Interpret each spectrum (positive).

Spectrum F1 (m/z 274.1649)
[113.060: 100 = C6H9O2+ (loss of C7H15NO3), 193.122: 80 = C12H17O2+ (loss of CH7NO3), 111.081: 67 = C7H11O+ (loss of C6H13NO4), 239.127: 56 = C13H19O4+ (loss of H2O + NH3), 101.060: 54 = C5H9O2+ (loss of C8H15NO3), 221.117: 53 = C13H17O3+ (loss of 2 H2O + NH3), 111.044: 48 = C6H7O2+ (loss of C7H17NO3), 211.133: 45 = C12H19O3+ (loss of CH5NO2), 175.111: 33 = C12H15O+ (loss of CH9NO4), 151.112: 29 = C10H15O+ (loss of C3H9NO4), 147.117: 18 = C11H15+ (loss of C2H9NO5), 109.065: 15 = C7H9O+ (loss of C6H15NO4), 203.106: 14 = C13H15O2+ (loss of H9NO3), 116.071: 11, 169.122: 10 = C10H17O2+ (loss of C3H7NO3), 123.117: 10 = C9H15+ (loss of C4H9NO5), 165.127: 9 = C11H17O+ (loss of C2H7NO4), 214.179: 9, 155.085: 9 = C12H11+ (loss of CH13NO5), 257.137: 8, 183.138: 8 = C11H19O2+ (loss of C2H5NO3), 102.055: 7]
ID: The ion is C13H24NO5+. It comes off at 4.2 min.

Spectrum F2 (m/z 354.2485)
[117.055: 100 = C5H9O3+, 59.050: 99 = C3H7O+, 74.097: 14, 117.091: 6 = C6H13O2+, 175.096: 6 = C8H15O4+ (loss of C8H21NO3), 219.253: 6, 101.060: 4 = C5H9O2+]
ID: Ion C16H36NO7+, likely [M+NH4]+ of C16H32O7; structure open. It comes off at 4.2 min.
Candidates for C16H32O7 [M+NH4]+, with the chance of each: COCCOCCOCCOCCOCCC(=O)OC(C)(C)C: 18% | something else: 82%

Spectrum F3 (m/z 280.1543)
[206.117: 100 = C12H16NO2+ (loss of C3H6O2), 117.070: 37 = C9H9+ (loss of C6H13NO4), 160.112: 26 = C11H14N+ (loss of C4H8O4), 234.149: 26 = C14H20NO2+ (loss of CH2O2), 91.055: 20 = C7H7+ (loss of C8H15NO4), 130.087: 10 = C6H12NO2+ (loss of C9H10O2), 280.157: 9 = C15H22NO4+ precursor, 220.911: 6, 262.144: 4 = C15H20NO3+ (loss of H2O)]
ID: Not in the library, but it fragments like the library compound (O=C(O)C(CO)NCCCc1ccccc1) offset by +56.0262 = +C3H4O. So [M+H]+ of C15H21NO4. Treat the relationship as a lead only. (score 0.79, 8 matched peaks). It comes off at 4.2 min.

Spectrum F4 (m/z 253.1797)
[177.127: 100 = C12H17O+ (loss of C3H8O2), 235.169: 97 = C15H23O2+ (loss of H2O), 111.081: 28 = C7H11O+ (loss of C8H14O2), 81.071: 26 = C6H9+ (loss of C9H16O3), 107.049: 19 = C7H7O+ (loss of C8H18O2), 165.091: 18 = C10H13O2+ (loss of C5H12O), 217.158: 17 = C15H21O+ (loss of 2 H2O), 119.086: 16 = C9H11+ (loss of C6H14O3), 107.086: 15 = C8H11+ (loss of C7H14O3), 133.101: 15 = C10H13+ (loss of C5H12O3), 239.102: 13, 135.080: 13 = C9H11O+ (loss of C6H14O2), 147.117: 13 = C11H15+ (loss of C4H10O3), 121.101: 13 = C9H13+ (loss of C6H12O3), 95.086: 12 = C7H11+ (loss of C8H14O3), 93.070: 11 = C7H9+ (loss of C8H16O3), 105.070: 11 = C8H9+ (loss of C7H16O3), 159.117: 11 = C12H15+ (loss of C3H10O3), 161.096: 10, 175.148: 10 = C13H19+ (loss of C2H6O3), 97.065: 10 = C6H9O+ (loss of C9H16O2), 123.081: 10 = C8H11O+ (loss of C7H14O2)]
ID: Ion C15H25O3+, likely [M+H]+ of C15H24O3; structure open. It comes off at 4.3 min.

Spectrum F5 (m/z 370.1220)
[221.107: 100 = C15H13N2+ (loss of C4H7NO3S), 322.155: 43 = C19H20N3O2+ (loss of OS), 370.122: 32 = C19H20N3O3S+ precursor, 84.081: 11 = C5H10N+, 74.097: 11 = C4H12N+, 247.124: 9 = C17H15N2+ (loss of C2H5NO3S), 269.074: 7, 73.029: 6 = C3H5O2+, 103.039: 4 = C4H7O3+, 138.055: 4 = C7H8NO2+, 131.070: 4 = C6H11O3+]
ID: Ion C19H20N3O3S+, likely [M+H]+ of C19H19N3O3S; structure open. It comes off at 4.3 min.
Candidates for C19H19N3O3S [M+H]+, with the chance of each: O=C(O)CN1CCN(C2=Nc3ccccc3S(=O)c3ccccc32)CC1 (in silico): 22% | something else: 78%

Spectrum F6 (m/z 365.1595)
[283.133: 100 = C18H19O3+ (loss of CH6O4), 301.145: 39, 329.137: 35, 365.155: 30, 241.122: 30, 187.112: 30 = C13H15O+ (loss of C6H10O6), 111.044: 30 = C6H7O2+, 255.137: 28, 229.122: 27 = C15H17O2+ (loss of C4H8O5), 237.127: 27 = C17H17O+ (loss of C2H8O6), 269.117: 25, 347.148: 25, 239.144: 24 = C17H19O+ (loss of C2H6O6), 229.085: 22 = C14H13O3+ (loss of C5H12O4), 213.127: 21 = C15H17O+ (loss of C4H8O6), 173.096: 21 = C12H13O+ (loss of C7H12O6), 259.131: 19, 135.080: 19 = C9H11O+, 83.050: 18 = C5H7O+, 287.127: 18, 257.080: 17, 171.116: 16 = C13H15+ (loss of C6H10O7)]
ID: Ion C19H25O7+, likely [M+H]+ of C19H24O7; structure open. It comes off at 4.3 min.
Candidates for C19H24O7 [M+H]+, with the chance of each: 6alpha-hydroxyeurycomalactone, CC1=CC(=O)C(O)C2(C)C1C(O)C(=O)C1(C)C3C(=O)OC(C3C)C(O)C12: 7% | CC1=CC(=O)C(O)C2(C)C1CC1OC(=O)CC3CC(O)C4(O)OCC31C42: 4% | something else: 89%

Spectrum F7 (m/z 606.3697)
[89.060: 100 = C4H9O2+, 133.086: 45 = C6H13O3+, 87.045: 34 = C4H7O2+, 113.060: 19 = C6H9O2+, 177.112: 7 = C8H17O4+, 598.163: 6, 128.171: 6, 265.097: 6, 303.335: 5]
ID: Ion C26H56NO14+, likely [M+NH4]+ of C26H52O14; structure open. It comes off at 4.3 min.
Candidates for C26H52O14 [M+NH4]+, with the chance of each: COC(=O)CCOCCOCCOCCOCCOCCOCCOCCOCCOCCOCCOCCO: 27% | OCCOCCOCCOCCOCCOCCOC=COCCOCCOCCOCCOCCOCCO (in silico): 4% | CC(=O)OCCOCCOCCOCCOCCOCCOCCOCCOCCOCCOCCOCCO (in silico): 3% | something else: 66%

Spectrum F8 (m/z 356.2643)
[89.060: 100 = C4H9O2+, 59.050: 26 = C3H7O+, 147.102: 18 = C7H15O3+, 103.076: 6 = C5H11O2+, 74.097: 6, 87.045: 5 = C4H7O2+]
ID: Ion C16H38NO7+, likely [M+NH4]+ of C16H34O7; structure open. Class: Organooxygen compounds. It comes off at 4.3 min.
Candidates for C16H34O7 [M+NH4]+, with the chance of each: CC(O)COC(C)COC(C)COC(C)COCCOCCO: 35% | CC(CO)OCC(C)OCC(C)OCC(C)OCCOCCO (in silico): 13% | CC(COCCO)OCC(C)OCC(C)OCC(C)OCCO: 4% | something else: 48%

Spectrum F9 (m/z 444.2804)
[103.039: 100 = C4H7O3+, 127.076: 28 = C7H11O2+, 59.050: 21 = C3H7O+, 74.097: 18, 89.060: 15 = C4H9O2+, 87.044: 14 = C4H7O2+, 133.086: 9 = C6H13O3+, 147.065: 8 = C6H11O4+, 131.071: 8 = C6H11O3+]
ID: Ion C19H42NO10+, likely [M+NH4]+ of C19H38O10; structure open. It comes off at 4.3 min.
Candidates for C19H38O10 [M+NH4]+, with the chance of each: CC(C)(C)OC(=O)COCCOCCOCCOCCOCCOCCOCO (in silico): 16% | something else: 84%

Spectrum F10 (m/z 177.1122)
[103.039: 100 = C4H7O3+ (loss of C4H10O), 75.045: 18 = C3H7O2+ (loss of C5H10O2), 57.071: 15 = C4H9+ (loss of C4H8O4), 59.050: 6 = C3H7O+ (loss of C5H10O3)]
ID: Ion C8H17O4+, likely [M+H]+ of C8H16O4; structure open. It comes off at 4.4 min.
Candidates for C8H16O4 [M+H]+, with the chance of each: (2-butoxyethoxy)acetic acid, CCCCOCCOCC(=O)O: 18% | 2-butoxyethyl 2-hydroxyacetate, CCCCOCCOC(=O)CO: 3% | something else: 79%

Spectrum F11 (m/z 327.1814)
[120.045: 100 = C7H6NO+, 89.060: 29, 239.082: 20 = C14H11N2O2+ (loss of C4H12N2), 72.081: 18 = C4H10N+, 133.086: 9, 89.108: 8 = C4H13N2+, 73.029: 8 = C3H5O2+, 80.055: 6, 146.024: 5, 234.125: 4 = C12H16N3O2+ (loss of C6H7N)]
ID: Ion C18H23N4O2+, likely [M+H]+ of C18H22N4O2; structure open. Class: Benzene and substituted derivatives. It comes off at 4.4 min.

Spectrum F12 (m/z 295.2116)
[89.060: 100 = C4H9O2+, 133.086: 39 = C6H13O3+ (loss of C8H18O3), 121.065: 30 = C8H9O+ (loss of C6H22O5), 122.068: 18, 163.111: 16, 59.050: 13 = C3H7O+, 151.096: 12 = C6H15O4+ (loss of C8H16O2), 218.936: 11, 107.086: 10 = C8H11+ (loss of C6H20O6), 161.096: 9 = C11H13O+ (loss of C3H18O5), 95.086: 9 = C7H11+, 119.086: 9 = C9H11+ (loss of C5H20O6), 145.101: 8 = C11H13+ (loss of C3H18O6), 93.070: 8 = C7H9+, 83.050: 7 = C5H7O+, 231.138: 7, 109.065: 7 = C7H9O+ (loss of C7H22O5), 203.106: 7, 105.070: 7 = C8H9+ (loss of C6H22O6), 137.096: 7 = C9H13O+ (loss of C5H18O5), 173.096: 7, 137.060: 6 = C8H9O2+ (loss of C6H22O4)]
ID: Ion C14H31O6+, likely [M+H]+ of C14H30O6; structure open. It comes off at 4.4 min.

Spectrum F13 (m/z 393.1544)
[89.060: 100 = C4H9O2+, 140.107: 36, 133.086: 32 = C6H13O3+, 73.029: 26 = C3H5O2+, 80.055: 14, 87.045: 12 = C4H7O2+, 102.068: 11, 58.042: 8, 124.081: 7, 177.112: 5 = C8H17O4+]
ID: Ion C20H25O8+, likely [M+H]+ of C20H24O8; structure open. It comes off at 4.4 min.

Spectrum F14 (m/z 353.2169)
[103.039: 100 = C4H7O3+, 59.050: 63 = C3H7O+, 117.055: 15 = C5H9O3+, 117.091: 5 = C6H13O2+]
ID: The ion is C16H33O8+. It comes off at 4.5 min.

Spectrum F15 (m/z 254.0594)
[156.011: 100 = C6H6NO2S+ (loss of C4H6N2O), 108.045: 52 = C6H6NO+ (loss of C4H6N2O2S), 92.050: 27 = C6H6N+ (loss of C4H6N2O3S), 254.059: 22 = C10H12N3O3S+ precursor, 93.058: 21 = C6H7N+•, 99.056: 20 = C4H7N2O+ (loss of C6H5NO2S), 160.087: 13 = C9H10N3+ (loss of CH2O3S), 147.079: 13 = C8H9N3+•, 188.082: 10 = C10H10N3O+ (loss of H2O2S), 68.050: 7 = C4H6N+ (loss of C6H6N2O3S), 146.072: 4 = C8H8N3+ (loss of C2H4O3S)]
ID: Ion C10H12N3O3S+, likely [M+H]+ of C10H11N3O3S; structure open. It comes off at 4.5 min.

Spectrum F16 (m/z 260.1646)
[260.164: 100 = C16H22NO2+ precursor, 116.107: 57 = C6H14NO+ (loss of C10H8O), 183.080: 38 = C13H11O+ (loss of C3H11NO), 74.061: 35 = C3H8NO+ (loss of C13H14O), 72.081: 31 = C4H10N+ (loss of C12H12O2), 98.097: 28 = C6H12N+ (loss of C10H10O2), 58.066: 25 = C3H8N+, 56.050: 24 = C3H6N+, 157.065: 18 = C11H9O+ (loss of C5H13NO), 155.085: 13 = C12H11+ (loss of C4H11NO2), 86.097: 7 = C5H12N+ (loss of C11H10O2), 218.117: 5 = C13H16NO2+ (loss of C3H6), 141.070: 4 = C11H9+ (loss of C5H13NO2), 165.070: 4 = C13H9+ (loss of C3H13NO2), 100.112: 4 = C6H14N+ (loss of C10H8O2), 145.064: 3 = C10H9O+ (loss of C6H13NO), 129.070: 3 = C10H9+ (loss of C6H13NO2), 242.154: 3 = C16H20NO+ (loss of H2O), 153.069: 3, 60.081: 3 = C3H10N+, 214.086: 3]
ID: The ion is C16H22NO2+. Class: Naphthalenes. It comes off at 4.5 min.

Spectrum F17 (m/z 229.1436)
[109.102: 100 = C8H13+ (loss of C4H8O4), 67.055: 85 = C5H7+ (loss of C7H14O4), 229.143: 19 = C12H21O4+ precursor, 173.117: 19 = C9H17O3+ (loss of C3H4O), 57.034: 19 = C3H5O+ (loss of C9H16O3), 81.070: 11 = C6H9+ (loss of C6H12O4), 183.117: 11, 59.050: 9 = C3H7O+ (loss of C9H14O3), 119.086: 8 = C9H11+ (loss of C3H10O4), 187.112: 7, 155.085: 7, 201.128: 7, 83.086: 7 = C6H11+ (loss of C6H10O4), 95.086: 7 = C7H11+ (loss of C5H10O4), 137.096: 7 = C9H13O+ (loss of C3H8O3), 91.055: 6 = C7H7+ (loss of C5H14O4), 93.070: 6 = C7H9+ (loss of C5H12O4), 55.055: 5 = C4H7+ (loss of C8H14O4), 157.101: 5 = C12H13+ (loss of H8O4), 218.941: 5, 211.112: 5, 71.050: 5 = C4H7O+ (loss of C8H14O3)]
ID: Ion C12H21O4+, likely [M+H]+ of C12H20O4; structure open. It comes off at 4.5 min.

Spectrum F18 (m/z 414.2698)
[117.055: 100 = C5H9O3+, 89.060: 60 = C4H9O2+, 74.097: 34, 133.086: 25 = C6H13O3+, 73.029: 21 = C3H5O2+, 59.050: 20 = C3H7O+, 87.045: 11 = C4H7O2+, 80.055: 11, 103.076: 7 = C5H11O2+, 147.102: 6 = C7H15O3+, 102.068: 5, 131.070: 5 = C6H11O3+, 177.112: 4 = C8H17O4+, 101.060: 4 = C5H9O2+, 99.044: 4 = C5H7O2+]
ID: The ion is C18H40NO9+. It comes off at 4.5 min.

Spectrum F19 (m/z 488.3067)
[103.039: 100 = C4H7O3+, 59.050: 23 = C3H7O+, 74.097: 21, 89.060: 18 = C4H9O2+, 87.045: 16 = C4H7O2+, 147.065: 6 = C6H11O4+, 127.075: 6 = C7H11O2+, 133.086: 5 = C6H13O3+, 57.071: 5 = C4H9+, 131.070: 5 = C6H11O3+, 103.076: 4 = C5H11O2+, 163.095: 4]
ID: The ion is C21H46NO11+. Class: Carboxylic acids and derivatives. It comes off at 4.5 min.

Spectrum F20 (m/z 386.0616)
[138.055: 100 = C7H8NO2+, 126.055: 70 = C6H8NO2+, 185.052: 56, 156.066: 47, 110.060: 45, 386.061: 44 = C15H14F2N3O5S+ precursor, 154.050: 25, 322.100: 22 = C15H14F2N3O3+ (loss of O2S), 307.076: 22 = C14H11F2N3O3+•, 139.063: 14 = C7H9NO2+•, 202.017: 13 = C7H8NO4S+ (loss of C8H6F2N2O), 290.073: 10 = C14H10F2N3O2+ (loss of CH4O3S), 121.053: 9, 74.097: 8, 136.051: 7 = C6H6N3O+, 108.045: 6, 231.003: 5]
ID: Ion C15H14F2N3O5S+, likely [M+H]+ of C15H13F2N3O5S; structure open. Class: Benzimidazoles. It comes off at 4.5 min.
Candidates for C15H13F2N3O5S [M+H]+, with the chance of each: COc1c(CS(=O)(=O)c2nc3ccc(OC(F)F)cc3[nH]2)[nH]ccc1=O (in silico): 18% | something else: 82%

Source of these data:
Source given for the study: environmental samples
MS platform: Q Exactive HF
Preparation in this study: Solid phase extraction of river water on C18, HLB or PPL cartridges; analysis by LC-MS/MS on a Q Exactive HF.
Material: river water dissolved organic matter
Extract: PPL solid phase extraction
Dataset: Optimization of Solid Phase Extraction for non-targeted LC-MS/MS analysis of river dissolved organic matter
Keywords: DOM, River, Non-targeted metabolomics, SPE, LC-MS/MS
